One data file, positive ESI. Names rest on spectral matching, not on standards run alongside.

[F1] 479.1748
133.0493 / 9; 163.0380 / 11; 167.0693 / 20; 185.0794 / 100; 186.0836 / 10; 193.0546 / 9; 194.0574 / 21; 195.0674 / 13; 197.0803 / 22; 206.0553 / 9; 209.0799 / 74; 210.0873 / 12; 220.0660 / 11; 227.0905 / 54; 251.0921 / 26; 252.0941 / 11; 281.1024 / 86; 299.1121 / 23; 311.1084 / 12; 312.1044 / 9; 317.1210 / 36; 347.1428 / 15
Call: Level 3: C20H30O13 | [M+H]+ | Kelampayoside A or isomer | COc1cc(OC2OC(COC3OCC(O)(CO)C3O)C(O)C(O)C2O)cc(OC)c1OC. Class: Organic oxygen compounds / Organooxygen compounds. RT = 134 s.
Peak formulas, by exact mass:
- m/z 299.1121 C14H19O7+
- m/z 281.1024 C14H17O6+
- m/z 251.0921 C13H15O5+
- m/z 227.0905 C11H15O5+
- m/z 209.0799 C11H13O4+
- m/z 197.0803 C10H13O4+
- m/z 185.0794 C9H13O4+
- m/z 167.0693 C9H11O3+
- m/z 163.0380 C9H7O3+
- m/z 133.0493 C5H9O4+

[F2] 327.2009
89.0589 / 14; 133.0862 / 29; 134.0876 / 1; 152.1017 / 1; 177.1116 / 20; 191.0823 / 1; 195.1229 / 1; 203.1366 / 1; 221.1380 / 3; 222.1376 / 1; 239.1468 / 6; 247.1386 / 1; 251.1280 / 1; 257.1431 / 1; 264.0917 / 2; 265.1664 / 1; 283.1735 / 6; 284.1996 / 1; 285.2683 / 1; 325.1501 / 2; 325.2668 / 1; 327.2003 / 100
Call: Composition C14H31O8+; not identified further. Likely class: Organooxygen compounds. Possibly formed in the source. RT = 138 s.
Peak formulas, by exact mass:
- m/z 327.2003 C14H31O8+ (precursor)
- m/z 283.1735 C12H27O7+
- m/z 239.1468 C10H23O6+
- m/z 221.1380 C10H21O5+
- m/z 195.1229 C8H19O5+
- m/z 177.1116 C8H17O4+
- m/z 133.0862 C6H13O3+
- m/z 89.0589 C4H9O2+

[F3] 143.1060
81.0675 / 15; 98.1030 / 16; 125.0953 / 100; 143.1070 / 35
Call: C8H15O2+; most likely C8H14O2 as [M+H]+. No structure assigned. RT = 163 s.
Candidates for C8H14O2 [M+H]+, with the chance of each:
- 4-hydroxy-3,5-dimethylhex-5-enal, C=C(C)C(O)C(C)CC=O, p=15%
- 1-(2-methyloxolan-2-yl)propan-1-one, CCC(=O)C1(C)CCCO1, p=4%
- something else, p=81%
Peak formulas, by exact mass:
- m/z 143.1070 C8H15O2+ (precursor)
- m/z 125.0953 C8H13O+

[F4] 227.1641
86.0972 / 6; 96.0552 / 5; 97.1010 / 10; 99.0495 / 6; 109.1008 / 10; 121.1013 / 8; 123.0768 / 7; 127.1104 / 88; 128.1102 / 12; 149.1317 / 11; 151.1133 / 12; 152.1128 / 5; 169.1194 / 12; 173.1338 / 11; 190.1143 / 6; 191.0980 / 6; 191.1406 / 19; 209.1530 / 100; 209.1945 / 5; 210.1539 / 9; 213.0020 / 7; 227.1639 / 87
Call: C13H23O3+; most likely C13H22O3 as [M+H]+. No structure assigned. RT = 174 s.
Peak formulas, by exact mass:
- m/z 227.1639 C13H23O3+ (precursor)
- m/z 209.1530 C13H21O2+
- m/z 149.1317 C11H17+
- m/z 127.1104 C8H15O+
- m/z 121.1013 C9H13+
- m/z 109.1008 C8H13+
- m/z 97.1010 C7H13+

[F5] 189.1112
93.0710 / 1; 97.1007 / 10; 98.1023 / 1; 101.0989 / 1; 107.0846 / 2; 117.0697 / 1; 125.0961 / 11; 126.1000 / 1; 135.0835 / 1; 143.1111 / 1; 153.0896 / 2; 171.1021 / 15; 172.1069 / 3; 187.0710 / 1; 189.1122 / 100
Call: Azelaic acid, C9H16O4, [M+H]+, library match (level 2). SMILES O=C(O)CCCCCCCC(=O)O In shorthand, FA 9:1;O2. RT = 186 s.
Peak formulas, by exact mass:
- m/z 189.1122 C9H17O4+ (precursor)
- m/z 171.1021 C9H15O3+
- m/z 153.0896 C9H13O2+
- m/z 125.0961 C8H13O+
- m/z 107.0846 C8H11+
- m/z 97.1007 C7H13+
- m/z 93.0710 C7H9+

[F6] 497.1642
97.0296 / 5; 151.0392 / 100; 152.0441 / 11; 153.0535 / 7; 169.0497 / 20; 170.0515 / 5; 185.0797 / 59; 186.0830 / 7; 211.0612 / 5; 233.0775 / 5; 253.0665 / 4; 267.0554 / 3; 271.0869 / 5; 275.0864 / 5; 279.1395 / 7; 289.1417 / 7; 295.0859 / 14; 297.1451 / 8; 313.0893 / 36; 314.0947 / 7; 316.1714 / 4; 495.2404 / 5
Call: C23H29O12+; most likely C23H28O12 as [M+H]+. No structure assigned. Likely class: Tannins. RT = 198 s.
Candidates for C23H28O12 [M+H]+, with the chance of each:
- COc1cc(C(=O)OCC2OC(Oc3cc(OC)c(OC)c(OC)c3)C(O)C(O)C2O)ccc1O, p=44%
- something else, p=56%
Peak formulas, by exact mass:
- m/z 313.0893 C14H17O8+
- m/z 289.1417 C17H21O4+
- m/z 279.1395 C19H19O2+
- m/z 211.0612 C10H11O5+
- m/z 185.0797 C9H13O4+
- m/z 169.0497 C8H9O4+
- m/z 153.0535 C8H9O3+
- m/z 151.0392 C8H7O3+

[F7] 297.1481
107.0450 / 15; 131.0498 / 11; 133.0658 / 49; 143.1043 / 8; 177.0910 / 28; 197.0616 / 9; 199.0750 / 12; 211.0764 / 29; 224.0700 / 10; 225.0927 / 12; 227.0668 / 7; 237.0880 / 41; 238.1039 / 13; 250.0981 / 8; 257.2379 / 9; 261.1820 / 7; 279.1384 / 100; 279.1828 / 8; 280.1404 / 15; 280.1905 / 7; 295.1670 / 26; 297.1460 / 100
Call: Composition C19H21O3+; not identified further. RT = 198 s.
Peak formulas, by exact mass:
- m/z 297.1460 C19H21O3+ (precursor)
- m/z 279.1384 C19H19O2+
- m/z 211.0764 C14H11O2+
- m/z 199.0750 C13H11O2+
- m/z 177.0910 C11H13O2+
- m/z 133.0658 C9H9O+
- m/z 131.0498 C9H7O+

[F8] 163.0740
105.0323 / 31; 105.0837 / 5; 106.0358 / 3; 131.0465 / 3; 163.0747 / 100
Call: Composition C10H11O2+; not identified further. Possibly formed in the source. RT = 241 s.
Peak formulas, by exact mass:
- m/z 163.0747 C10H11O2+ (precursor)
- m/z 105.0323 C7H5O+

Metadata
Organism or sample type: Homo sapiens
Acquired on: maXis
Preparation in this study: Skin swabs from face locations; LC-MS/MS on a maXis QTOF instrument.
Time: day 1, 24 hours after first use
Material: facial skin swab
Treatment: Colgate facial cleanser
Data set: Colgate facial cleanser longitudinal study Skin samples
Keywords: Facial cleanser, skin, temporal
